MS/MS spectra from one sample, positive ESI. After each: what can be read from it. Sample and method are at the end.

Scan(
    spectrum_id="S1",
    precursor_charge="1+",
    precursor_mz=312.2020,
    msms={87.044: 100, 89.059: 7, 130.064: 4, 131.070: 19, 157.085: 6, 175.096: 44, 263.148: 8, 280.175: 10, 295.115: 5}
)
C13H30NO7+; most likely C13H26O7 as [M+NH4]+. No structure assigned. (p = 0.97). tR 218 s.
Chance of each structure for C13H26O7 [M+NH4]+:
- COCCOCCOCCOCCOCCOC(C)=O 0.18
- 2-methoxy-1,4,7,10,13,16-hexaoxacyclooctadecane, COC1COCCOCCOCCOCCOCCO1 0.07
- COCCOCCOCCOCCOCCOCC=O 0.03
- not listed 0.72
Peak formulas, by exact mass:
- 87.044 = C4H7O2+
- 89.059 = C4H9O2+
- 131.070 = C6H11O3+
- 157.085 = C8H13O3+
- 263.148 = C12H23O6+
- 280.175 = C12H26NO6+

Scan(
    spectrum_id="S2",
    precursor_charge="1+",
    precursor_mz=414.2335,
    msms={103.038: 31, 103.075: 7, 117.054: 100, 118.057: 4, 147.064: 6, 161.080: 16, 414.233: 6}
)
C17H36NO10+; most likely C17H32O10 as [M+NH4]+. No structure assigned. Likely class: Carboxylic acids and derivatives. (p = 0.96). tR 225 s.
Chance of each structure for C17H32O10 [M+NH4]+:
- COC(=O)CCOCCOCCOCCOCCOCCOCC(=O)OC 0.19
- COC(=O)CCOCCOCCOCCOCCOCCOCCC(=O)O 0.09
- CCOC(=O)COCCOCCOCCOCCOCCOCC(=O)OC (in silico) 0.08
- not listed 0.64
Peak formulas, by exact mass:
- 103.038 = C4H7O3+
- 103.075 = C5H11O2+
- 117.054 = C5H9O3+
- 147.064 = C6H11O4+
- 161.080 = C7H13O4+
- 414.233 = C17H36NO10+ (precursor)

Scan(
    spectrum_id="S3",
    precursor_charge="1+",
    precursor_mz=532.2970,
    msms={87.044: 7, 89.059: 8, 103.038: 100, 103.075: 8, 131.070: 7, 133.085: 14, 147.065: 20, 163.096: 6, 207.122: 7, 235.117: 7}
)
C22H46NO13+; most likely C22H42O13 as [M+NH4]+. No structure assigned. (p = 0.98). tR 228 s.
Chance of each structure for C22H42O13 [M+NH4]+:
- COC(=O)CCOCCOCCOCCOCCOCCOCCOCCOCCOCC(=O)O 0.21
- O=CCOCCOCCOCCOCCOCCOCCOCCOCCOCCOCC(=O)O 0.18
- COC(=O)COCCOCCOCCOCCOCCOCCOCCOCCOCC(=O)OC 0.06
- CC(=O)OCCOCCOCCOCCOCCOCCOCCOCCOCCOCC(=O)O 0.06
- not listed 0.49
Peak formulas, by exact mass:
- 87.044 = C4H7O2+
- 89.059 = C4H9O2+
- 103.038 = C4H7O3+
- 103.075 = C5H11O2+
- 131.070 = C6H11O3+
- 133.085 = C6H13O3+
- 147.065 = C6H11O4+
- 163.096 = C7H15O4+
- 207.122 = C9H19O5+
- 235.117 = C10H19O6+

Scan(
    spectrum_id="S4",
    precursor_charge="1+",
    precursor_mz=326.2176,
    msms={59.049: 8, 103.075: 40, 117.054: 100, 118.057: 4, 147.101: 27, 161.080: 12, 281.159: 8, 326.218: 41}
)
C14H32NO7+; most likely C14H28O7 as [M+NH4]+. No structure assigned. (p = 0.94). tR 232 s.
Chance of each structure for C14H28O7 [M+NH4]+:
- CCOC(=O)CCOCCOCCOCCOCCOC 0.32
- not listed 0.68
Peak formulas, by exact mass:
- 59.049 = C3H7O+
- 103.075 = C5H11O2+
- 117.054 = C5H9O3+
- 147.101 = C7H15O3+
- 161.080 = C7H13O4+
- 281.159 = C12H25O7+
- 326.218 = C14H32NO7+ (precursor)

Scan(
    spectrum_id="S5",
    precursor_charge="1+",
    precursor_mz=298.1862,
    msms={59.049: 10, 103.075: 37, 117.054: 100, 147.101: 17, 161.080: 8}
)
C12H28NO7+; most likely C12H24O7 as [M+NH4]+. No structure assigned. (p = 1.00). tR 232 s.
Chance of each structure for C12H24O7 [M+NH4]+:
- COCCOCCOCCOCCOCC(=O)OC 0.43
- COCCOCCOCCOCCOC(=O)COC 0.25
- not listed 0.32
Peak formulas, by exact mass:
- 59.049 = C3H7O+
- 103.075 = C5H11O2+
- 117.054 = C5H9O3+
- 147.101 = C7H15O3+
- 161.080 = C7H13O4+

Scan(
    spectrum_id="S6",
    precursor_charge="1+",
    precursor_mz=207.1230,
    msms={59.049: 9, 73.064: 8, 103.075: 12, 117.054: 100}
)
C9H19O5+; most likely C9H18O5 as [M+H]+. No structure assigned. (p = 0.99). tR 233 s.
Chance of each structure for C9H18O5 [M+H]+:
- methyl 2-[2-(2-ethoxyethoxy)ethoxy]acetate, CCOCCOCCOCC(=O)OC 0.10
- not listed 0.90
Peak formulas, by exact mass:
- 59.049 = C3H7O+
- 73.064 = C4H9O+
- 103.075 = C5H11O2+
- 117.054 = C5H9O3+

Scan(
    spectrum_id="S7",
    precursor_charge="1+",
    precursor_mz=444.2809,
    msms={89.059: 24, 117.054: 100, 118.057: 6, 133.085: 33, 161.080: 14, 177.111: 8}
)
C19H42NO10+; most likely C19H38O10 as [M+NH4]+. No structure assigned. (p = 0.95). tR 235 s.
Chance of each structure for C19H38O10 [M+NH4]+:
- CCOC(=O)CCOCCOCCOCCOCCOCCOCCOCCO 0.30
- CCOCCOCCOCCOCCOCCOCCOCCOCC(=O)OC 0.22
- not listed 0.48
Peak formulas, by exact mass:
- 89.059 = C4H9O2+
- 117.054 = C5H9O3+
- 133.085 = C6H13O3+
- 161.080 = C7H13O4+
- 177.111 = C8H17O4+

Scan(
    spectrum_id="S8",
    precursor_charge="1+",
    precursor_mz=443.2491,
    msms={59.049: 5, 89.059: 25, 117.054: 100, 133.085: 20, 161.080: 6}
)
C19H39O11+; most likely C19H38O11 as [M+H]+. No structure assigned. (p = 0.98). tR 248 s.
Chance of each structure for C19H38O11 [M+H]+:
- COC(=O)COCCOCCOCCOCCOCCOCCOCCOCCO 0.43
- O=C(O)CCOCCOCCOCCOCCOCCOCCOCCOCCO 0.10
- not listed 0.47
Peak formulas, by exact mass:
- 59.049 = C3H7O+
- 89.059 = C4H9O2+
- 117.054 = C5H9O3+
- 133.085 = C6H13O3+
- 161.080 = C7H13O4+

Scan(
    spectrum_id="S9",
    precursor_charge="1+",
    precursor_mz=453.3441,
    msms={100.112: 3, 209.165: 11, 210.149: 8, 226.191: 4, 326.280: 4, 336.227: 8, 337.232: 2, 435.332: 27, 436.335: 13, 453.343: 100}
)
Composition C24H45N4O4+; not identified further. Likely class: Lactams. (p = 1.00). tR 250 s.
Peak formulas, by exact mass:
- 100.112 = C6H14N+
- 209.165 = C12H21N2O+
- 210.149 = C12H20NO2+
- 226.191 = C12H24N3O+
- 326.280 = C18H36N3O2+
- 336.227 = C18H30N3O3+
- 435.332 = C24H43N4O3+
- 453.343 = C24H45N4O4+ (precursor)

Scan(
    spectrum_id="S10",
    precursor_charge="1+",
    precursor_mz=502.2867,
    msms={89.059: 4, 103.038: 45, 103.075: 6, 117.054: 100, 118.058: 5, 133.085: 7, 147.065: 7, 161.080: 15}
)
C21H44NO12+; most likely C21H40O12 as [M+NH4]+. No structure assigned. (p = 0.98). tR 252 s.
Chance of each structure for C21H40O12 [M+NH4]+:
- COC(=O)CCOCCOCCOCCOCCOCCOCCOCCOCC(=O)OC 0.12
- CCOC(=O)COCCOCCOCCOCCOCCOCCOCCOCC(=O)OC (in silico) 0.11
- COC(=O)CCOCCOCCOCCOCCOCCOCCOCCOCCC(=O)O 0.06
- CCOC(=O)CCOCCOCCOCCOCCOCCOCCOCCOCC(=O)O 0.04
- not listed 0.67
Peak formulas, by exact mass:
- 89.059 = C4H9O2+
- 103.038 = C4H7O3+
- 103.075 = C5H11O2+
- 117.054 = C5H9O3+
- 133.085 = C6H13O3+
- 147.065 = C6H11O4+
- 161.080 = C7H13O4+

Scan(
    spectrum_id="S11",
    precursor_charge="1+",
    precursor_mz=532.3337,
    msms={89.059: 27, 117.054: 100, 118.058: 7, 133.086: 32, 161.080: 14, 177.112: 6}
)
C23H50NO12+; most likely C23H46O12 as [M+NH4]+. No structure assigned. (p = 0.99). tR 258 s.
Chance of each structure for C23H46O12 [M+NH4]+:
- CCOCCOCCOCCOCCOCCOCCOCCOCCOCCOCC(=O)OC 0.30
- CCOC(=O)CCOCCOCCOCCOCCOCCOCCOCCOCCOCCO 0.08
- not listed 0.62
Peak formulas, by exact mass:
- 89.059 = C4H9O2+
- 117.054 = C5H9O3+
- 133.086 = C6H13O3+
- 161.080 = C7H13O4+
- 177.112 = C8H17O4+

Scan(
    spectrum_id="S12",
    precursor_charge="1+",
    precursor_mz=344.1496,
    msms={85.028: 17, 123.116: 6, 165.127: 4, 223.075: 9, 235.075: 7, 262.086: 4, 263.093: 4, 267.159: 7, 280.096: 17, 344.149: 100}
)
Composition C19H22NO5+; not identified further. (p = 1.00). tR 262 s.
Peak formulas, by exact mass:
- 85.028 = C4H5O2+
- 123.116 = C9H15+
- 165.127 = C11H17O+
- 223.075 = C15H11O2+
- 235.075 = C16H11O2+
- 262.086 = C17H12NO2+
- 263.093 = C17H13NO2+•
- 280.096 = C17H14NO3+
- 344.149 = C19H22NO5+ (precursor)

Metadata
Source given for the study: environmental samples
MS platform: LTQ Orbitrap Elite
Run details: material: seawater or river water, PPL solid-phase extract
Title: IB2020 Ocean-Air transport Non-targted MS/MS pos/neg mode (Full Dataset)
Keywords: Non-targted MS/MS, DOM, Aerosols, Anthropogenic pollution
